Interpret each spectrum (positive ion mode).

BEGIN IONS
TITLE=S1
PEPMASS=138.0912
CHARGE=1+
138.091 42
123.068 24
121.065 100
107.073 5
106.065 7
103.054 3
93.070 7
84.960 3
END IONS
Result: Ion formula C8H12NO+; adduct and structure open. Elutes at 0.3 min.
Peak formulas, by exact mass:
- 93.070: C7H9+
- 106.065: C7H8N+
- 121.065: C8H9O+
- 138.091: C8H12NO+ (precursor)

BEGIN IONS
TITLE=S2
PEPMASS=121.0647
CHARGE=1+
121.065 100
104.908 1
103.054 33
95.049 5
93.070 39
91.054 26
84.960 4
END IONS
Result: Ion formula C8H9O+; adduct and structure open. Elutes at 0.3 min.
Peak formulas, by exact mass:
- 91.054: C7H7+
- 93.070: C7H9+
- 95.049: C6H7O+
- 103.054: C8H7+
- 121.065: C8H9O+ (precursor)

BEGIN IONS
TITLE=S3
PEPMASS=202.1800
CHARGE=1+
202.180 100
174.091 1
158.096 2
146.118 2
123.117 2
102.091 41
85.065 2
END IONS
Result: Putatively 4-Hydroxy-1-(2-hydroxyethyl)-2,2,6,6-tetramethylpiperidine (C11H23NO2, [M+H]+): CC1(C)CC(O)CC(C)(C)N1CCO. Elutes at 0.4 min.
Peak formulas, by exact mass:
- 85.065: C5H9O+
- 102.091: C5H12NO+
- 123.117: C9H15+
- 146.118: C7H16NO2+
- 202.180: C11H24NO2+ (precursor)

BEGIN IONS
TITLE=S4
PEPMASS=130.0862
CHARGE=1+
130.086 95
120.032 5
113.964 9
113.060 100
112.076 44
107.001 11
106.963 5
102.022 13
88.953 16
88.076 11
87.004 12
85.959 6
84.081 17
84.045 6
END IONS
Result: Ion formula C6H12NO2+; adduct and structure open. Elutes at 0.5 min.
Peak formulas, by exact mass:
- 84.045: C4H6NO+
- 84.081: C5H10N+
- 88.076: C4H10NO+
- 112.076: C6H10NO+
- 113.060: C6H9O2+
- 130.086: C6H12NO2+ (precursor)

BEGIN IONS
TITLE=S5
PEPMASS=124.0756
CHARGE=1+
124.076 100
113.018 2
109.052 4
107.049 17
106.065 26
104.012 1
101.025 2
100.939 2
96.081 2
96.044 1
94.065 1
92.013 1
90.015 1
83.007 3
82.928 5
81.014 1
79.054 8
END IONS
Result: C7H10NO+; most likely C7H9NO as [M+H]+. No structure assigned. Elutes at 0.5 min.
Chance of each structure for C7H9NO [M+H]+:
- 2-Amino-4-methylphenol, Cc1ccc(O)c(N)c1 39%
- 4-amino-2-methylphenol, Cc1cc(N)ccc1O 4%
- other 57%
Peak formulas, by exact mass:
- 79.054: C6H7+
- 94.065: C6H8N+
- 96.081: C6H10N+
- 106.065: C7H8N+
- 107.049: C7H7O+
- 124.076: C7H10NO+ (precursor)

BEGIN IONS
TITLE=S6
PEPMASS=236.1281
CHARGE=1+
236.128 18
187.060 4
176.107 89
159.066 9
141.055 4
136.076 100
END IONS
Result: C13H18NO3+; most likely C13H17NO3 as [M+H]+. No structure assigned. Elutes at 0.6 min.
Chance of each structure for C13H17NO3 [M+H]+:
- COC(=O)C1(C)CCc2ccc(OC)cc2N1 17%
- other 83%
Peak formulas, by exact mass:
- 136.076: C8H10NO+
- 141.055: C7H9O3+
- 176.107: C11H14NO+
- 236.128: C13H18NO3+ (precursor)

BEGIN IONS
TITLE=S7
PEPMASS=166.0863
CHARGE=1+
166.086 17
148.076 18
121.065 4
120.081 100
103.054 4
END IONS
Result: Neutral formula C9H11NO2 ([M+H]+); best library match Phenylalanine, SMILES NC(Cc1ccccc1)C(=O)O. Belongs to Organic acids and derivatives / Carboxylic acids and derivatives. Elutes at 0.6 min.
Peak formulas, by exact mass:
- 103.054: C8H7+
- 120.081: C8H10N+
- 166.086: C9H12NO2+ (precursor)

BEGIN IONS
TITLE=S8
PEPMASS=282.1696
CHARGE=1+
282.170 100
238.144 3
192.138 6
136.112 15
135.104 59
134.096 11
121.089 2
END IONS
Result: Ion formula probably C15H24NO4+. Elutes at 0.6 min.
Peak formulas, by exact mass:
- 134.096: C9H12N+
- 135.104: C9H13N+•
- 136.112: C9H14N+
- 192.138: C12H18NO+
- 238.144: C13H20NO3+
- 282.170: C15H24NO4+ (precursor)

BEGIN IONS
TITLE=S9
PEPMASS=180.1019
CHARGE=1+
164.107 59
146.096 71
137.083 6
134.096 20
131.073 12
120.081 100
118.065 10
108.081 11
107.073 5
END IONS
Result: C10H14NO2+; most likely C10H13NO2 as [M+H]+. No structure assigned. Elutes at 0.7 min.
Peak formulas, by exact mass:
- 108.081: C7H10N+
- 118.065: C8H8N+
- 120.081: C8H10N+
- 131.073: C9H9N+•
- 134.096: C9H12N+

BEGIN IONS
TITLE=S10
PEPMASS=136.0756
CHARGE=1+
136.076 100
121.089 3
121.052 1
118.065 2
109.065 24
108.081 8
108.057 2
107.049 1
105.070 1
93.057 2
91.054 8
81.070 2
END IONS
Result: Ion formula C8H10NO+; adduct and structure open. Likely class: Benzene and substituted derivatives. Elutes at 0.7 min.
Peak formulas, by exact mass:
- 81.070: C6H9+
- 91.054: C7H7+
- 107.049: C7H7O+
- 108.081: C7H10N+
- 109.065: C7H9O+
- 118.065: C8H8N+
- 136.076: C8H10NO+ (precursor)

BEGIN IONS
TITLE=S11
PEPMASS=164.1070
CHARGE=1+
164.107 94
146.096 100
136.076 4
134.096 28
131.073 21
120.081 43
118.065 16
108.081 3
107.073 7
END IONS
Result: Ion formula C10H14NO+; adduct and structure open. Co-elutes with S9, which gives this ion as a fragment: possibly formed in the source. Elutes at 0.8 min.
Peak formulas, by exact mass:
- 118.065: C8H8N+
- 120.081: C8H10N+
- 131.073: C9H9N+•
- 134.096: C9H12N+
- 136.076: C8H10NO+
- 146.096: C10H12N+
- 164.107: C10H14NO+ (precursor)

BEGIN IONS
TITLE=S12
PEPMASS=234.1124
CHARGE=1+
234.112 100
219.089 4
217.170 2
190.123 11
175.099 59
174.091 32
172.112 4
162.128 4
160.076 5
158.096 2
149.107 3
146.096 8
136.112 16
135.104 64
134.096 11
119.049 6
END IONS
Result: Ion formula C13H16NO3+; adduct and structure open. Elutes at 0.8 min.
Peak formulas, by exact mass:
- 119.049: C8H7O+
- 134.096: C9H12N+
- 135.104: C9H13N+•
- 136.112: C9H14N+
- 146.096: C10H12N+
- 160.076: C10H10NO+
- 162.128: C11H16N+
- 172.112: C12H14N+
- 174.091: C11H12NO+
- 175.099: C11H13NO+•
- 190.123: C12H16NO+
- 234.112: C13H16NO3+ (precursor)

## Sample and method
Organism: Homo sapiens
Mass spectrometer: Q Exactive
Clinical group: no disease reported
Material: tooth powder
Method: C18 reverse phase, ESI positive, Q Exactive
Extract: methanol-water (1:1)
Title: phase2 1000 teeth
Keywords: Teeth, Stains
Repository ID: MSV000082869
